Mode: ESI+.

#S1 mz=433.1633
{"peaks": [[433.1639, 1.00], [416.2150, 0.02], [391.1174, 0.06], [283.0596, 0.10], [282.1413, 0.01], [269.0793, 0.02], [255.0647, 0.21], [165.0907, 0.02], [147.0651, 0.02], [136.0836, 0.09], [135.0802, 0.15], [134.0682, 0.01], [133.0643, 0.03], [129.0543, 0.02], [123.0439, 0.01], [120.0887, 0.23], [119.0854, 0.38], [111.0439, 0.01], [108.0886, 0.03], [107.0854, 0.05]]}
Ion C26H25O6+, likely [M+H]+ of C26H24O6; structure open. Estimated probability 0.98. Observed at 274 s.
Peaks: 433.1639: C26H25O6+ precursor; 391.1174: C23H19O6+ loss of C3H6; 283.0596: C16H11O5+; 269.0793: C16H13O4+; 255.0647: C15H11O4+; 165.0907: C10H13O2+; 147.0651: C6H11O4+; 135.0802: C9H11O+; 133.0643: C9H9O+; 129.0543: C6H9O3+; 119.0854: C9H11+; 107.0854: C8H11+

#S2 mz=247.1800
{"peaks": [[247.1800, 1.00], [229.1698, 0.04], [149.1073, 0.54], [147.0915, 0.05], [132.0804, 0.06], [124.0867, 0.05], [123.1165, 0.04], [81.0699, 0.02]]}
Ion C15H23N2O+, likely [M+H]+ of C15H22N2O; structure open. Class: Pyridines and derivatives. Estimated probability 0.98. Observed at 145 s.
Peaks: 247.1800: C15H23N2O+ precursor; 229.1698: C15H21N2+ loss of H2O; 149.1073: C9H13N2+ loss of C6H10O; 147.0915: C9H11N2+; 132.0804: C9H10N+; 123.1165: C9H15+; 81.0699: C6H9+
Candidates for C15H22N2O [M+H]+, with the chance of each: CCCCCC(=O)N1CCCC1c1cccnc1 44%; CC(C)CCC(=O)N1CCCC1c1cccnc1 (in silico) 5%; not listed 51%

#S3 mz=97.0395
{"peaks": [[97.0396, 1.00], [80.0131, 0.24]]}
Ion C4H5N2O+, likely [M+H]+ of C4H4N2O; structure open. Estimated probability 0.93. Observed at 233 s.
Peaks: 97.0396: C4H5N2O+ precursor; 80.0131: C4H2NO+ loss of NH3
Candidates for C4H4N2O [M+H]+, with the chance of each: Pyrimidone, Oc1ncccn1 32%; not listed 68%

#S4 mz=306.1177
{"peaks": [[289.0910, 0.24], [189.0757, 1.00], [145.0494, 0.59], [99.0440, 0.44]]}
Composition C12H20NO8+; not identified further. Class: Carboxylic acids and derivatives. Estimated probability 0.99. Observed at 132 s.
Peaks: 289.0910: C12H17O8+ loss of NH3; 189.0757: C8H13O5+; 145.0494: C6H9O4+; 99.0440: C5H7O2+

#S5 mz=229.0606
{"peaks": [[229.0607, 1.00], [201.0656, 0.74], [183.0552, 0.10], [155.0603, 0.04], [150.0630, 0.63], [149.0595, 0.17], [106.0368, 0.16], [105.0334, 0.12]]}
Ion C12H9N2O3+, likely [M+H]+ of C12H8N2O3; structure open. Estimated probability 0.99. Observed at 161 s.
Peaks: 229.0607: C12H9N2O3+ precursor; 201.0656: C11H9N2O2+ loss of CO; 183.0552: C11H7N2O+ loss of CH2O2; 155.0603: C10H7N2+ loss of C2H2O3; 105.0334: C7H5O+
Candidates for C12H8N2O3 [M+H]+, with the chance of each: 1-hydroxy-9H-pyrido[3,4-b]indole-3-carboxylic acid, O=C(O)c1cc2c([nH]c3ccccc32)c(O)n1 12%; 1H-pyrido[4,3-g][1,4]benzoxazine-8-carboxylic acid, O=C(O)c1cc2cc3c(cc2cn1)OC=CN3 5%; not listed 83%

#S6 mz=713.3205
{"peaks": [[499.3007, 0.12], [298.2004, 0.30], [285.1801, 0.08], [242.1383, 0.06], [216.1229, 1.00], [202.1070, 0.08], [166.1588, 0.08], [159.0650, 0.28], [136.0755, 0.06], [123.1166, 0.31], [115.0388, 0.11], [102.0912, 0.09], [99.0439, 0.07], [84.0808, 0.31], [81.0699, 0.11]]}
Level 4: C26H53N2O20+. Observed at 146 s.
Peaks: 499.3007: C25H43N2O8+; 298.2004: C16H28NO4+; 285.1801: C14H25N2O4+; 242.1383: C12H20NO4+; 216.1229: C10H18NO4+; 202.1070: C9H16NO4+; 166.1588: C11H20N+; 159.0650: C7H11O4+; 136.0755: C8H10NO+; 123.1166: C9H15+; 115.0388: C5H7O3+; 102.0912: C5H12NO+; 99.0439: C5H7O2+; 84.0808: C5H10N+; 81.0699: C6H9+

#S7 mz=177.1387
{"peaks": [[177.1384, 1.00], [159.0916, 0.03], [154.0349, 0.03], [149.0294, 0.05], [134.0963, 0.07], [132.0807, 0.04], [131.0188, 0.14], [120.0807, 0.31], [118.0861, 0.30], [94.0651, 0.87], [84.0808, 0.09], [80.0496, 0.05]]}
Composition C11H17N2+; not identified further. Estimated probability 1.00. Observed at 20 s.
Peaks: 177.1384: C11H17N2+ precursor; 134.0963: C9H12N+ loss of C2H5N; 132.0807: C9H10N+ loss of C2H7N; 120.0807: C8H10N+ loss of C3H7N; 94.0651: C6H8N+ loss of C5H9N; 84.0808: C5H10N+ loss of C6H7N; 80.0496: C5H6N+ loss of C6H11N
Candidates, with the chance of each: N-Methylnicotinium, CN1CCCC1c1ccc[n+](C)c1 as [M]+ 20%; Methylnicotine, Cc1ccc(C2CCCN2C)cn1 as [M+H]+ 6%; not listed 74%

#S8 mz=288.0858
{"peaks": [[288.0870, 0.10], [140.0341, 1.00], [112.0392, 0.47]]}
Level 4: C15H13NO5 | [M+H]+. Observed at 188 s.
Peaks: 288.0870: C15H14NO5+ precursor; 140.0341: C6H6NO3+; 112.0392: C5H6NO2+

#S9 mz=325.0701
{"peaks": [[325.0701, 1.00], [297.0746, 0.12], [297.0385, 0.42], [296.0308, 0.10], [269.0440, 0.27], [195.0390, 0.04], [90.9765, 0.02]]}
Composition C18H13O6+; not identified further. Estimated probability 0.98. Observed at 200 s.
Peaks: 325.0701: C18H13O6+ precursor; 297.0746: C17H13O5+ loss of CO; 297.0385: C16H9O6+ loss of C2H4; 269.0440: C15H9O5+ loss of C3H4O

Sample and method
Organism: Homo sapiens
MS platform: Q Exactive
Run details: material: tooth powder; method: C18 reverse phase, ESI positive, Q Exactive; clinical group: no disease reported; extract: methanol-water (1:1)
Dataset: phase2 1000 teeth
